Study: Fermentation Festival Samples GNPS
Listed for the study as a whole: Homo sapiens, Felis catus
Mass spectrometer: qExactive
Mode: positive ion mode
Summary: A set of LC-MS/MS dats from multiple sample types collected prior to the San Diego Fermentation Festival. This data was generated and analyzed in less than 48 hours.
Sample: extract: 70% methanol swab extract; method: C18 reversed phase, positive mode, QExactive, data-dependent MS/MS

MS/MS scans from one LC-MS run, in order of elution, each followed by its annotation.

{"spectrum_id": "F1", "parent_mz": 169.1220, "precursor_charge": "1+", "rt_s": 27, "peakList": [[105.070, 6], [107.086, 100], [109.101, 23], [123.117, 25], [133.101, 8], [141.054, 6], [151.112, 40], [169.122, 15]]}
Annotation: Level 3: C10H16O2 | [M+H]+ | Geranic acid or isomer | CC(C)=CCCC(C)=CC(=O)O. Belongs to Lipids and lipid-like molecules > Prenol lipids.
Peak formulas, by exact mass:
- m/z 105.070 C8H9+ (loss of C2H8O2)
- m/z 107.086 C8H11+ (loss of C2H6O2)
- m/z 109.101 C8H13+ (loss of C2H4O2)
- m/z 123.117 C9H15+ (loss of CH2O2)
- m/z 133.101 C10H13+ (loss of 2 H2O)
- m/z 151.112 C10H15O+ (loss of H2O)
- m/z 169.122 C10H17O2+ precursor

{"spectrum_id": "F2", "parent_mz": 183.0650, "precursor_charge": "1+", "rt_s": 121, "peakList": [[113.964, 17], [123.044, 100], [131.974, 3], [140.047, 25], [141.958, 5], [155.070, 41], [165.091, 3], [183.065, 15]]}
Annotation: Formula C9H10O4, ion [M+H]+. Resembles Syringaldehyde (COc1cc(C=O)cc(OC)c1O) but not peak for peak; possibly an isomer. Compound class: Benzenoids / Phenols.
Peak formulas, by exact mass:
- m/z 123.044 C7H7O2+ (loss of C2H4O2)
- m/z 140.047 C7H8O3+•
- m/z 155.070 C8H11O3+ (loss of CO)
- m/z 183.065 C9H11O4+ precursor

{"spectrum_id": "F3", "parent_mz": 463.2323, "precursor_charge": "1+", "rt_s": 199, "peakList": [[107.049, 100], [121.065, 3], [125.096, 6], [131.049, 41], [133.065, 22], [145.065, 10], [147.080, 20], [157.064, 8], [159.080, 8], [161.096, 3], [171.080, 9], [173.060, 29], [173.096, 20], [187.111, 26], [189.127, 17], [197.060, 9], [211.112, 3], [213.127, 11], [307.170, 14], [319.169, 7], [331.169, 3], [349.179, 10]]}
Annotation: [M+H]+ of C25H34O8. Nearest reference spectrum 2-[1,7-bis(4-hydroxyphenyl)heptan-3-yloxy]-6-(hydroxymethyl)oxane-3,4,5-triol, OCC1OC(OC(CCCCc2ccc(O)cc2)CCc2ccc(O)cc2)C(O)C(O)C1O; the fit is partial, so an isomer is as likely.
Peak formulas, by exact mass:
- m/z 107.049 C7H7O+
- m/z 121.065 C8H9O+
- m/z 131.049 C9H7O+
- m/z 133.065 C9H9O+
- m/z 145.065 C10H9O+
- m/z 147.080 C10H11O+
- m/z 157.064 C11H9O+
- m/z 159.080 C11H11O+
- m/z 161.096 C11H13O+
- m/z 171.080 C12H11O+
- m/z 173.060 C11H9O2+
- m/z 173.096 C12H13O+
- m/z 187.111 C13H15O+
- m/z 189.127 C13H17O+
- m/z 197.060 C13H9O2+
- m/z 211.112 C15H15O+
- m/z 213.127 C15H17O+
- m/z 319.169 C22H23O2+
- m/z 349.179 C23H25O3+

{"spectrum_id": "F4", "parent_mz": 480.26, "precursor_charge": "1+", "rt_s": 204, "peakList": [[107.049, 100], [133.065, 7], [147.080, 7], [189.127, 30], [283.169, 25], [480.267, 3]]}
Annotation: [M+NH4]+ of 2-[1,7-bis(4-hydroxyphenyl)heptan-3-yloxy]-6-(hydroxymethyl)oxane-3,4,5-triol (C25H34O8); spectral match. OCC1OC(OC(CCCCc2ccc(O)cc2)CCc2ccc(O)cc2)C(O)C(O)C1O Regioisomers cannot be ruled out by MS2.
Peak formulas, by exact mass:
- m/z 107.049 C7H7O+
- m/z 133.065 C9H9O+
- m/z 147.080 C10H11O+
- m/z 189.127 C13H17O+
- m/z 283.169 C19H23O2+

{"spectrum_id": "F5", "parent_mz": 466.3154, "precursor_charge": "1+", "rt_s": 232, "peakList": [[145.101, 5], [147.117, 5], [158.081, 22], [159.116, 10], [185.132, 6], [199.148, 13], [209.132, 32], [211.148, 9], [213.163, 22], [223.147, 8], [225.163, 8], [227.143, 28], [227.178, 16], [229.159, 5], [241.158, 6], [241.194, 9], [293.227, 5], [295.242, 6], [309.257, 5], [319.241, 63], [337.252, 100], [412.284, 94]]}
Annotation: glycocholic acid, C26H43NO6, [M+H]+, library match (level 2). SMILES OC1CC2C(C(O)CC3CC(O)CCC32C)C2CCC(C(C)CCC(=O)NCC(=O)O)C12C. Class: Steroids and steroid derivatives.
Peak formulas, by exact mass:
- m/z 145.101 C11H13+
- m/z 147.117 C11H15+
- m/z 158.081 C7H12NO3+ from *C(C)CCC(=O)NCC(=O)O
- m/z 159.116 C12H15+
- m/z 185.132 C14H17+
- m/z 199.148 C15H19+
- m/z 209.132 C16H17+
- m/z 211.148 C16H19+
- m/z 213.163 C16H21+
- m/z 223.147 C17H19+
- m/z 225.163 C17H21+
- m/z 227.143 C16H19O+
- m/z 227.178 C17H23+
- m/z 229.159 C16H21O+
- m/z 241.194 C18H25+
- m/z 319.241 C24H31+
- m/z 337.252 C24H33O+
- m/z 412.284 C26H38NO3+ (loss of 3 H2O)

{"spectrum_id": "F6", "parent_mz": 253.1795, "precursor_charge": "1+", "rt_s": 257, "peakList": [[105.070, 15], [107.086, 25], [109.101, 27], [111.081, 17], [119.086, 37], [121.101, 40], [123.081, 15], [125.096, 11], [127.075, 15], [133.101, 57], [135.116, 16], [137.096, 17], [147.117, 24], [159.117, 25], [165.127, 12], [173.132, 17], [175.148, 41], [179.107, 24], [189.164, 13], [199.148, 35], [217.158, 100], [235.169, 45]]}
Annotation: C15H24O3, [M+H]+: 7-methylidene-10-oxo-4-propan-2-ylundec-5-enoic acid or an isomer (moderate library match). C(CC(C)=O)C(=C)C=CC(CCC(=O)O)C(C)C.
Peak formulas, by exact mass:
- m/z 105.070 C8H9+
- m/z 107.086 C8H11+
- m/z 109.101 C8H13+
- m/z 111.081 C7H11O+
- m/z 119.086 C9H11+
- m/z 123.081 C8H11O+
- m/z 127.075 C7H11O2+
- m/z 133.101 C10H13+
- m/z 135.116 C10H15+
- m/z 137.096 C9H13O+
- m/z 147.117 C11H15+
- m/z 159.117 C12H15+ (loss of C3H10O3)
- m/z 173.132 C13H17+ (loss of C2H8O3)
- m/z 175.148 C13H19+ (loss of C2H6O3)
- m/z 179.107 C11H15O2+ (loss of C4H10O)
- m/z 189.164 C14H21+ (loss of CH2O2 + H2O)
- m/z 199.148 C15H19+ (loss of 3 H2O)
- m/z 217.158 C15H21O+ (loss of 2 H2O)
- m/z 235.169 C15H23O2+ (loss of H2O)

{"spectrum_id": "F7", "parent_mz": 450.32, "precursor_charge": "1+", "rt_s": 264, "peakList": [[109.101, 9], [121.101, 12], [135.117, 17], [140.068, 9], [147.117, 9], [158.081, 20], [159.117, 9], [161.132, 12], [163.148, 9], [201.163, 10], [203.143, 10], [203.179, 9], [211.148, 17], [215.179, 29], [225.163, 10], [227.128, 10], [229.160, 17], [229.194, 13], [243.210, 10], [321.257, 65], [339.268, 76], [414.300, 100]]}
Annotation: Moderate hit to glycodeoxycholic acid, C(=O)(O)CNC(=O)CCC(C)C1CCC2C3CCC4CC(O)CCC4(C)C3CC(O)C12C; C26H43NO5 as [M+H]+. The formula is firmer than the structure.
Peak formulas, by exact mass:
- m/z 109.101 C8H13+
- m/z 135.117 C10H15+
- m/z 147.117 C11H15+
- m/z 158.081 C7H12NO3+
- m/z 159.117 C12H15+
- m/z 161.132 C12H17+
- m/z 163.148 C12H19+
- m/z 201.163 C15H21+
- m/z 203.143 C14H19O+
- m/z 203.179 C15H23+
- m/z 211.148 C16H19+
- m/z 215.179 C16H23+
- m/z 225.163 C17H21+
- m/z 229.194 C17H25+
- m/z 243.210 C18H27+
- m/z 321.257 C24H33+
- m/z 339.268 C24H35O+
- m/z 414.300 C26H40NO3+ (loss of 2 H2O)

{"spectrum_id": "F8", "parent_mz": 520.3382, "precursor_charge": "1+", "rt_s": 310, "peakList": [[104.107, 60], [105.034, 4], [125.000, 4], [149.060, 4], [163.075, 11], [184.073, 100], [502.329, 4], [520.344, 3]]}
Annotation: Fragments are those of a lysophosphatidylcholine. Mass fits LPC 18:2, C26H50NO7P, as [M+H]+.
Peak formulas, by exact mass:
- m/z 104.107 C5H14NO+
- m/z 149.060 C9H9O2+
- m/z 163.075 C10H11O2+
- m/z 184.073 C5H15NO4P+
- m/z 502.329 C26H49NO6P+ (loss of H2O)
- m/z 520.344 C26H51NO7P+ precursor
